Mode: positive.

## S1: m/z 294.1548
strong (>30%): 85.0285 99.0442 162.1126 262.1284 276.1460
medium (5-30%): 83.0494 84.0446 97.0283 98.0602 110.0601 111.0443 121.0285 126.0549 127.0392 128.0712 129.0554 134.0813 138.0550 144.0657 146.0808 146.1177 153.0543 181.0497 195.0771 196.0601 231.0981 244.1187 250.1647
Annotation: Composition C12H24NO7+; not identified further. Estimated probability 0.99. Retention time: 43 s.
Peak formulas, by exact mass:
- m/z 262.1284 C11H20NO6+ (CH4O lost)
- m/z 250.1647 C11H24NO5+ (CO2 lost)
- m/z 244.1187 C11H18NO5+ (CH6O2 lost)
- m/z 196.0601 C9H10NO4+ (C3H14O3 lost)
- m/z 181.0497 C9H9O4+ (C3H15NO3 lost)
- m/z 162.1126 C7H16NO3+ (C5H8O4 lost)
- m/z 153.0543 C8H9O3+ (C4H15NO4 lost)
- m/z 146.1177 C7H16NO2+ (C5H8O5 lost)
- m/z 146.0808 C6H12NO3+ (C6H12O4 lost)
- m/z 144.0657 C6H10NO3+ (C6H14O4 lost)
- m/z 138.0550 C7H8NO2+ (C5H16O5 lost)
- m/z 134.0813 C5H12NO3+ (C7H12O4 lost)
- m/z 129.0554 C6H9O3+ (C6H15NO4 lost)
- m/z 128.0712 C6H10NO2+ (C6H14O5 lost)
- m/z 127.0392 C6H7O3+ (C6H17NO4 lost)
- m/z 126.0549 C6H8NO2+ (C6H16O5 lost)
- m/z 121.0285 C7H5O2+ (C5H19NO5 lost)
- m/z 111.0443 C6H7O2+ (C6H17NO5 lost)
- m/z 110.0601 C6H8NO+ (C6H16O6 lost)
- m/z 99.0442 C5H7O2+ (C7H17NO5 lost)
- m/z 98.0602 C5H8NO+ (C7H16O6 lost)
- m/z 97.0283 C5H5O2+ (C7H19NO5 lost)
- m/z 85.0285 C4H5O2+
- m/z 84.0446 C4H6NO+
- m/z 83.0494 C5H7O+

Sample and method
Source given for the study: environmental samples
Instrument: Q Exactive
Study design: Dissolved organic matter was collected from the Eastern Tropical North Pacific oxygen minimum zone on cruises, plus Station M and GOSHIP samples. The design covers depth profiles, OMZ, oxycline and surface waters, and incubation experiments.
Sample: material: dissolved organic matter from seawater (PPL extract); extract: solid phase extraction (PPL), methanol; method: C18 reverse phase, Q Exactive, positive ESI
Study: Lab ETNP 2017 and 2018
Accession: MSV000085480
